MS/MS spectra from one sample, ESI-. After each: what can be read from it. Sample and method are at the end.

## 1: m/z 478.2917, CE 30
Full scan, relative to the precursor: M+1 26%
mz = 196.0384, rel_int = 6, annotation = C5H11NO5P-
mz = 281.2475, rel_int = 100, annotation = C18H33O2- (loss of C5H12NO5P)
mz = 466.3319, rel_int = 11
mz = 478.2964, rel_int = 9, annotation = C23H45NO7P- (precursor)
Interpretation: Level 3: LPE 18:1 | C23H46NO7P | [M-H]-. RT 3.2 min.

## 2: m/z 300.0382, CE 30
mz = 59.0159, rel_int = 29
mz = 61.9901, rel_int = 25
mz = 88.0408, rel_int = 16, annotation = C3H6NO2-
mz = 96.9613, rel_int = 15, annotation = HO4S-
mz = 138.9700, rel_int = 100, annotation = C2H3O5S- (loss of C6H11NO4)
mz = 180.9805, rel_int = 29, annotation = C4H5O6S- (loss of C4H9NO3)
mz = 198.9939, rel_int = 66
Interpretation: Ion formula C8H14NO9S-; adduct and structure open. RT 3.2 min.

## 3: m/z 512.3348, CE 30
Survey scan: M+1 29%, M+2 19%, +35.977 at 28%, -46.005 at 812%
mz = 438.3012, rel_int = 100, annotation = C21H45NO6P- (loss of C3H6O2)
mz = 512.3422, rel_int = 2
Interpretation: Ion formula C24H51NO8P-; adduct and structure open. Another ion of the same compound would help confirm this. RT 3.3 min.

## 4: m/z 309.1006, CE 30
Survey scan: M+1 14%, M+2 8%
mz = 61.9880, rel_int = 11
mz = 63.9642, rel_int = 6
mz = 80.9655, rel_int = 43, annotation = HO3S-
mz = 84.0227, rel_int = 3
mz = 90.9853, rel_int = 100, annotation = C2H3O2S-
mz = 134.9747, rel_int = 8, annotation = C3H3O4S- (loss of C9H18O3)
mz = 178.9633, rel_int = 5
mz = 183.1372, rel_int = 7
mz = 227.1281, rel_int = 12, annotation = C12H19O4- (loss of H2O3S)
Interpretation: Ion formula C12H21O7S-; adduct and structure open. RT 3.3 min.

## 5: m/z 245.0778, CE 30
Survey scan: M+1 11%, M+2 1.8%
mz = 41.9993, rel_int = 100, annotation = CNO-
mz = 43.0191, rel_int = 4, annotation = C2H3O-
mz = 45.0354, rel_int = 8, annotation = C2H5O-
mz = 82.0286, rel_int = 2
mz = 84.0443, rel_int = 6, annotation = C4H6NO- (loss of C5H7NO5)
mz = 127.0519, rel_int = 4
mz = 128.0357, rel_int = 6, annotation = C5H6NO3- (loss of C4H7NO3)
mz = 152.9979, rel_int = 3
Interpretation: C9H13N2O6-; most likely C9H14N2O6 as [M-H]-. No structure assigned. RT 3.4 min.
Chance of each structure for C9H14N2O6 [M-H]-: CCOC(=O)C(=O)NC(CCC(N)=O)C(=O)O (in silico): 19%; none of these: 81%

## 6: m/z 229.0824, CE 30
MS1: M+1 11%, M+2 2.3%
mz = 41.0033, rel_int = 3
mz = 66.0375, rel_int = 5
mz = 71.0178, rel_int = 4
mz = 80.0501, rel_int = 15, annotation = C5H6N- (loss of C4H7NO5)
mz = 93.0244, rel_int = 5
mz = 108.0460, rel_int = 100, annotation = C6H6NO- (loss of C3H7NO4)
mz = 111.0318, rel_int = 49
mz = 126.0555, rel_int = 57, annotation = C6H8NO2- (loss of C3H5NO3)
mz = 143.1181, rel_int = 2
mz = 170.0427, rel_int = 5
mz = 202.0688, rel_int = 9
Interpretation: Ion formula probably C9H13N2O5-. RT 3.4 min.

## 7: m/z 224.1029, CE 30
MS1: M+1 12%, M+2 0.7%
mz = 59.0205, rel_int = 6
mz = 61.9881, rel_int = 100
mz = 65.9975, rel_int = 6, annotation = C3NO- (loss of C7H14N2O2)
mz = 97.0277, rel_int = 27
mz = 97.0395, rel_int = 30, annotation = C4H5N2O- (loss of C6H9NO2)
mz = 161.0387, rel_int = 20
Interpretation: Formula only (level 4): ion C10H14N3O3-; adduct uncertain. RT 3.5 min.

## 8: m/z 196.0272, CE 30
mz = 59.0131, rel_int = 32, annotation = C2H3O2- (loss of C3H7NO3S)
mz = 79.9568, rel_int = 100
mz = 80.9680, rel_int = 40
mz = 136.9926, rel_int = 49, annotation = C3H5O4S- (loss of C2H5NO)
mz = 154.0206, rel_int = 8
mz = 160.8938, rel_int = 4
mz = 196.0300, rel_int = 42, annotation = C5H10NO5S- (precursor)
Interpretation: C5H10NO5S-; most likely C5H11NO5S as [M-H]-. No structure assigned. RT 3.6 min.
Chance of each structure for C5H11NO5S [M-H]-: CC(=O)NC(CO)CS(=O)(=O)O (in silico): 6%; 3-[acetyl(hydroxy)amino]propane-1-sulfonic acid, CC(=O)N(O)CCCS(=O)(=O)O: 5%; none of these: 89%

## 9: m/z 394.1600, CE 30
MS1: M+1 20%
mz = 74.0242, rel_int = 7, annotation = C2H4NO2-
mz = 127.0541, rel_int = 6, annotation = C10H7-
mz = 145.0625, rel_int = 10, annotation = C5H9N2O3-
mz = 146.0614, rel_int = 13, annotation = C9H8NO-
mz = 158.0936, rel_int = 21, annotation = C6H12N3O2-
mz = 160.0754, rel_int = 6, annotation = C10H10NO-
mz = 164.0705, rel_int = 16, annotation = C9H10NO2-
mz = 167.0454, rel_int = 6, annotation = C7H7N2O3-
mz = 202.0790, rel_int = 7
mz = 214.0871, rel_int = 7, annotation = C13H12NO2- (loss of C5H12N2O5)
mz = 231.1155, rel_int = 10, annotation = C13H15N2O2- (loss of C5H9NO5)
mz = 275.1060, rel_int = 9
mz = 288.1349, rel_int = 13, annotation = C15H18N3O3- (loss of C3H6O4)
mz = 350.1354, rel_int = 100, annotation = C16H20N3O6- (loss of C2H4O)
Interpretation: C18H24N3O7-; most likely C18H25N3O7 as [M-H]-. No structure assigned. RT 3.6 min.
Chance of each structure for C18H25N3O7 [M-H]-: Glu-Phe-Thr, CC(O)C(NC(=O)C(Cc1ccccc1)NC(=O)C(N)CCC(=O)O)C(=O)O: 20%; none of these: 80%

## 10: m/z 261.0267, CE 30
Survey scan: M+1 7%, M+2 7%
mz = 89.0262, rel_int = 2
mz = 96.9596, rel_int = 100, annotation = HO4S- (loss of C6H12O5)
mz = 101.0221, rel_int = 2
mz = 181.0699, rel_int = 5
mz = 225.2587, rel_int = 2
mz = 261.0287, rel_int = 27, annotation = C6H13O9S- (precursor)
Interpretation: C6H13O9S-; most likely C6H14O9S as [M-H]-. No structure assigned. Likely class: Organic sulfuric acids and derivatives. RT 3.6 min.
Chance of each structure for C6H14O9S [M-H]-: O=S(=O)(O)OCC(O)C(O)C(O)C(O)CO (in silico): 11%; none of these: 89%

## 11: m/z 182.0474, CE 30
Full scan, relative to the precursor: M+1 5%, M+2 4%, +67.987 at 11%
mz = 79.9571, rel_int = 100
mz = 80.9658, rel_int = 11, annotation = HO3S- (loss of C5H11NO)
mz = 136.9923, rel_int = 6, annotation = C3H5O4S- (loss of C2H7N)
mz = 182.0479, rel_int = 13, annotation = C5H12NO4S- (precursor)
Interpretation: C5H12NO4S-; most likely C5H13NO4S as [M-H]-. No structure assigned. RT 3.6 min.
Chance of each structure for C5H13NO4S [M-H]-: CN(C)C(O)CCS(=O)(=O)O (in silico): 14%; none of these: 86%

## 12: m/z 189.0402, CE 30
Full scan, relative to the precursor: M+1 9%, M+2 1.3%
mz = 41.0038, rel_int = 5, annotation = C2HO- (loss of C5H8O5)
mz = 58.0071, rel_int = 7
mz = 59.0139, rel_int = 4
mz = 68.9980, rel_int = 11, annotation = C3HO2- (loss of C4H8O4)
mz = 70.0062, rel_int = 6
mz = 71.0150, rel_int = 11, annotation = C3H3O2- (loss of C4H6O4)
mz = 73.0292, rel_int = 8, annotation = C3H5O2- (loss of C4H4O4)
mz = 86.0006, rel_int = 59
mz = 96.9943, rel_int = 5, annotation = C4HO3- (loss of C3H8O3)
mz = 98.0009, rel_int = 9
mz = 99.0088, rel_int = 100, annotation = C4H3O3- (loss of C3H6O3)
mz = 113.9960, rel_int = 17
mz = 129.0194, rel_int = 45, annotation = C5H5O4- (loss of C2H4O2)
Interpretation: Ion formula C7H9O6-; adduct and structure open. RT 3.7 min.

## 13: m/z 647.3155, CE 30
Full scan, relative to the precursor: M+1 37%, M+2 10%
mz = 152.9981, rel_int = 3
mz = 241.0140, rel_int = 1
mz = 315.0493, rel_int = 3
mz = 331.2616, rel_int = 2, annotation = C22H35O2-
mz = 333.0611, rel_int = 1
mz = 585.2709, rel_int = 1
mz = 603.2841, rel_int = 8
mz = 647.3210, rel_int = 100, annotation = C31H52O12P- (precursor)
Interpretation: Lipid: LPI 22:4 (C31H53O12P, [M-H]-). Double-bond position and branching are not determined. RT 3.7 min.

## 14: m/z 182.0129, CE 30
mz = 79.9585, rel_int = 100
mz = 80.9657, rel_int = 22, annotation = HO3S- (loss of C4H7NO2)
mz = 136.9931, rel_int = 31
Interpretation: C4H8NO5S-; most likely C4H9NO5S as [M-H]-. No structure assigned. RT 3.8 min.
Chance of each structure for C4H9NO5S [M-H]-: Homocysteic acid, NC(CCS(=O)(=O)O)C(=O)O: 15%; none of these: 85%

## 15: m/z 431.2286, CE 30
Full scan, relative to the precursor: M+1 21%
mz = 87.0576, rel_int = 4
mz = 114.0551, rel_int = 100, annotation = C5H8NO2-
mz = 114.0755, rel_int = 7
mz = 186.1242, rel_int = 24, annotation = C8H16N3O2-
mz = 228.1039, rel_int = 96, annotation = C14H14NO2-
mz = 261.1260, rel_int = 7, annotation = C14H17N2O3- (loss of C8H14N2O2)
mz = 316.1639, rel_int = 54, annotation = C17H22N3O3- (loss of C5H9NO2)
mz = 327.1736, rel_int = 34, annotation = C19H23N2O3- (loss of C3H8N2O2)
mz = 343.1956, rel_int = 16
mz = 357.2050, rel_int = 16
mz = 387.2251, rel_int = 66
Interpretation: C22H31N4O5-; most likely C22H32N4O5 as [M-H]-. No structure assigned. RT 3.8 min.
Chance of each structure for C22H32N4O5 [M-H]-: CC(N)C(=O)NC(C(=O)NC(Cc1ccccc1)C(=O)N1CCCC1C(=O)O)C(C)C (in silico): 8%; CC(N)C(=O)NC(Cc1ccccc1)C(=O)NC(C(=O)N1CCCC1C(=O)O)C(C)C (in silico): 8%; none of these: 84%

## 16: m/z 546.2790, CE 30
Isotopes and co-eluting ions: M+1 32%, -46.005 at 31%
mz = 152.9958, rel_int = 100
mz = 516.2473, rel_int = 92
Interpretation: Ion formula C24H46NNaO9P-; adduct and structure open. Another ion of the same compound would help confirm this. RT 3.9 min.

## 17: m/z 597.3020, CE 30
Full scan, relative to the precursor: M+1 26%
mz = 152.9942, rel_int = 2
mz = 171.0114, rel_int = 1
mz = 258.1451, rel_int = 1
mz = 281.2481, rel_int = 4, annotation = C18H33O2-
mz = 315.0474, rel_int = 3
mz = 417.2350, rel_int = 2
mz = 597.3022, rel_int = 100, annotation = C27H50O12P- (precursor)
Interpretation: Ion formula C27H50O12P-; adduct and structure open. RT 3.9 min.

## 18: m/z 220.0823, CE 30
mz = 59.0139, rel_int = 68, annotation = C2H3O2- (loss of C6H11NO4)
mz = 61.9887, rel_int = 100
mz = 160.0397, rel_int = 21
mz = 176.0340, rel_int = 67
Interpretation: Ion formula C8H14NO6-; adduct and structure open. RT 4.0 min.

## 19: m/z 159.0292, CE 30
mz = 59.0144, rel_int = 100, annotation = C2H3O2- (loss of C4H4O3)
mz = 71.0373, rel_int = 3
mz = 84.9417, rel_int = 3
mz = 99.9287, rel_int = 4
mz = 116.9295, rel_int = 9
Interpretation: Ion formula C6H7O5-; adduct and structure open. Possibly formed in the source. RT 4.3 min.

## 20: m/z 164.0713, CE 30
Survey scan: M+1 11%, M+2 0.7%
mz = 45.9931, rel_int = 26
mz = 72.0078, rel_int = 23, annotation = C2H2NO2- (loss of C7H8)
mz = 103.0540, rel_int = 100, annotation = C8H7- (loss of CH3NO2)
mz = 147.0448, rel_int = 40, annotation = C9H7O2- (loss of NH3)
Interpretation: C9H10NO2-; most likely C9H11NO2 as [M-H]-. No structure assigned. RT 4.3 min.
Chance of each structure for C9H11NO2 [M-H]-: Phenylalanine, NC(Cc1ccccc1)C(=O)O: 43%; none of these: 57%

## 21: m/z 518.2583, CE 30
mz = 127.0906, rel_int = 3
mz = 139.0924, rel_int = 5
mz = 171.0741, rel_int = 7
mz = 186.1239, rel_int = 9, annotation = C8H16N3O2-
mz = 201.0889, rel_int = 2
mz = 228.0986, rel_int = 2
mz = 243.1143, rel_int = 2
mz = 316.1510, rel_int = 2
mz = 431.2274, rel_int = 11, annotation = C22H31N4O5- (loss of C3H5NO2)
mz = 456.2617, rel_int = 5, annotation = C24H34N5O4- (loss of CH2O3)
mz = 474.2535, rel_int = 6
mz = 488.2499, rel_int = 87, annotation = C24H34N5O6- (loss of CH2O)
mz = 518.2589, rel_int = 100, annotation = C25H36N5O7- (precursor)
Interpretation: C25H36N5O7-; most likely C25H37N5O7 as [M-H]-. No structure assigned. RT 4.4 min.

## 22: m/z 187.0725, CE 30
mz = 44.9996, rel_int = 11, annotation = CHO2- (loss of C6H10N2O2)
mz = 56.0142, rel_int = 35, annotation = C2H2NO- (loss of C5H9NO3)
mz = 59.0144, rel_int = 48, annotation = C2H3O2- (loss of C5H8N2O2)
mz = 72.0453, rel_int = 100, annotation = C3H6NO- (loss of C4H5NO3)
Interpretation: C7H11N2O4-; most likely C7H12N2O4 as [M-H]-. No structure assigned. RT 4.4 min.
Chance of each structure for C7H12N2O4 [M-H]-: 3-[[3-(methylamino)-3-oxopropyl]amino]-3-oxopropanoic acid, CNC(=O)CCNC(=O)CC(=O)O: 28%; none of these: 72%

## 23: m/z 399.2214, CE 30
mz = 114.0551, rel_int = 25, annotation = C5H8NO2-
mz = 130.0873, rel_int = 8, annotation = C6H12NO2-
mz = 153.0642, rel_int = 14
mz = 159.0205, rel_int = 18
mz = 171.0795, rel_int = 18
mz = 217.0063, rel_int = 16
mz = 227.1382, rel_int = 50, annotation = C11H19N2O3- (loss of C7H12N2O3)
mz = 311.2114, rel_int = 15, annotation = C15H27N4O3- (loss of C3H4O3)
mz = 325.2214, rel_int = 15
mz = 355.1996, rel_int = 100, annotation = C16H27N4O5- (loss of C2H4O)
mz = 399.2168, rel_int = 17
mz = 399.2252, rel_int = 28, annotation = C18H31N4O6- (precursor)
Interpretation: C18H31N4O6-; most likely C18H32N4O6 as [M-H]-. No structure assigned. RT 4.4 min.

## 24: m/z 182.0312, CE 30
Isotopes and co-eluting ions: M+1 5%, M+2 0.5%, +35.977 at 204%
mz = 41.9990, rel_int = 100, annotation = CNO- (loss of C4H4N4O2)
mz = 69.0090, rel_int = 23, annotation = C2HN2O- (loss of C3H3N3O2)
mz = 96.0148, rel_int = 11
mz = 111.0310, rel_int = 19
mz = 112.0154, rel_int = 12, annotation = C3H2N3O2- (loss of C2H2N2O)
Interpretation: C5H4N5O3-; most likely C5H5N5O3 as [M-H]-. No structure assigned. RT 4.5 min.
Chance of each structure for C5H5N5O3 [M-H]-: Spiroiminodihydantoin, NC1=NC2(NC(=O)NC2=O)C(=O)N1: 23%; 5-amino-3,7-dihydropurine-2,6,8-trione, NC12NC(=O)N=C1NC(=O)NC2=O: 12%; 2-amino-4-hydroxy-1,9-dihydropurine-6,8-dione, NC1=NC2(O)NC(=O)N=C2C(=O)N1: 5%; none of these: 60%

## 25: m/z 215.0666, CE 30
mz = 41.0041, rel_int = 6, annotation = C2HO- (loss of C6H10N2O4)
mz = 56.0499, rel_int = 7, annotation = C3H6N- (loss of C5H5NO5)
mz = 59.0152, rel_int = 20, annotation = C2H3O2- (loss of C6H8N2O3)
mz = 66.0337, rel_int = 28, annotation = C4H4N- (loss of C4H7NO5)
mz = 74.0250, rel_int = 75, annotation = C2H4NO2- (loss of C6H7NO3)
mz = 81.0322, rel_int = 8
mz = 84.0458, rel_int = 76, annotation = C4H6NO- (loss of C4H5NO4)
mz = 87.0078, rel_int = 97, annotation = C3H3O3- (loss of C5H8N2O2)
mz = 100.0393, rel_int = 100, annotation = C4H6NO2- (loss of C4H5NO3)
mz = 128.0382, rel_int = 59
Interpretation: Ion formula probably C8H11N2O5-. RT 4.7 min.

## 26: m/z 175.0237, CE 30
mz = 59.0135, rel_int = 100, annotation = C2H3O2- (loss of C4H4O4)
mz = 68.9943, rel_int = 11
mz = 72.9913, rel_int = 6
mz = 114.9729, rel_int = 7
Interpretation: Ion formula C6H7O6-; adduct and structure open. RT 4.7 min.

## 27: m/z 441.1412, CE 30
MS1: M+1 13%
mz = 115.0169, rel_int = 2
mz = 125.0274, rel_int = 2
mz = 143.0343, rel_int = 1, annotation = C6H7O4-
mz = 187.0421, rel_int = 1
mz = 216.9970, rel_int = 2, annotation = C7H5O8-
mz = 259.0594, rel_int = 3, annotation = C14H11O5- (loss of C6H14O6)
mz = 261.0823, rel_int = 5, annotation = C7H17O10- (loss of C13H8O)
mz = 279.0885, rel_int = 9, annotation = C14H15O6- (loss of C6H10O5)
mz = 289.0766, rel_int = 2, annotation = C8H17O11- (loss of C12H8)
mz = 321.0992, rel_int = 8, annotation = C16H17O7- (loss of C4H8O4)
mz = 349.0964, rel_int = 5
mz = 351.1137, rel_int = 15
mz = 381.1198, rel_int = 23, annotation = C18H21O9- (loss of C2H4O2)
mz = 441.1417, rel_int = 100, annotation = C20H25O11- (precursor)
Interpretation: Ion formula C20H25O11-; adduct and structure open. RT 4.9 min.

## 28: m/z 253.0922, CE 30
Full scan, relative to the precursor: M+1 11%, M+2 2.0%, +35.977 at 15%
mz = 55.0200, rel_int = 3
mz = 57.0339, rel_int = 3
mz = 59.0136, rel_int = 100, annotation = C2H3O2- (loss of C7H14O6)
mz = 71.0139, rel_int = 23, annotation = C3H3O2- (loss of C6H14O6)
mz = 72.9914, rel_int = 3
mz = 73.0287, rel_int = 2
mz = 83.0144, rel_int = 3
mz = 85.0295, rel_int = 6, annotation = C4H5O2- (loss of C5H12O6)
mz = 87.0072, rel_int = 6
mz = 89.0250, rel_int = 12, annotation = C3H5O3- (loss of C6H12O5)
mz = 91.0389, rel_int = 2
mz = 101.0214, rel_int = 11
mz = 113.0241, rel_int = 4
mz = 174.9382, rel_int = 9
Interpretation: Ion formula C9H17O8-; adduct and structure open. RT 4.9 min.
Chance of each structure: 2-(alpha-galactosyl)glycerol, OCC(CO)OC1OC(CO)C(O)C(O)C1O as [M-H]-: 25%; OCC(O)COC1OC(CO)C(O)C(O)C1O as [M-H]-: 16%; Eleutheroside C, CCOC1OC(CO)C(O)C(O)C1O as [M+HCOO]-: 3%; none of these: 56%

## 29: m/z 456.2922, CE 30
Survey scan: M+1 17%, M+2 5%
mz = 130.0884, rel_int = 5, annotation = C6H12NO2-
mz = 172.1207, rel_int = 7, annotation = C6H14N5O-
mz = 256.1952, rel_int = 1
mz = 256.2151, rel_int = 2, annotation = C12H26N5O-
mz = 308.1629, rel_int = 1
mz = 370.2762, rel_int = 1
mz = 385.1358, rel_int = 3
mz = 396.1505, rel_int = 2
mz = 412.3092, rel_int = 3
mz = 414.2624, rel_int = 2
mz = 414.2780, rel_int = 6
mz = 439.2677, rel_int = 36, annotation = C20H35N6O5- (loss of NH3)
mz = 456.2924, rel_int = 100, annotation = C20H38N7O5- (precursor)
Interpretation: C20H38N7O5-; most likely C20H39N7O5 as [M-H]-. No structure assigned. RT 5.0 min.

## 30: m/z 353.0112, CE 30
mz = 42.0018, rel_int = 35
mz = 64.9524, rel_int = 65, annotation = HS2-
mz = 70.0323, rel_int = 40
mz = 99.9852, rel_int = 5, annotation = C3H2NOS-
mz = 102.0025, rel_int = 46, annotation = C3H4NOS-
mz = 114.0195, rel_int = 100, annotation = C4H4NO3-
mz = 128.0312, rel_int = 45
mz = 128.0396, rel_int = 18
mz = 148.0052, rel_int = 7
mz = 160.0070, rel_int = 47, annotation = C5H6NO3S- (loss of C5H7NO5S)
mz = 172.0220, rel_int = 81, annotation = C10H6NS- (loss of H7NO8S)
mz = 206.0136, rel_int = 54, annotation = C6H8NO5S- (loss of C4H5NO3S)
Interpretation: C10H13N2O8S2-; most likely C10H14N2O8S2 as [M-H]-. No structure assigned. Likely class: Carboxylic acids and derivatives. RT 5.2 min.

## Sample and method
MS platform: ABI Sciex 6600 TripleTOF
Study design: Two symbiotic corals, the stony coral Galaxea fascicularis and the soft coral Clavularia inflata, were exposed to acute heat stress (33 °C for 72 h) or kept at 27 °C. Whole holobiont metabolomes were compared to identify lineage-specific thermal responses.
Method: HILIC, negative mode
Run type: pooled QC
Run details: sample source: holobiont; material: Holobiont; chromatography: HILIC; ACQUITY UPLC BEH Amide (100 x 2.1mm,1.7um)
Title: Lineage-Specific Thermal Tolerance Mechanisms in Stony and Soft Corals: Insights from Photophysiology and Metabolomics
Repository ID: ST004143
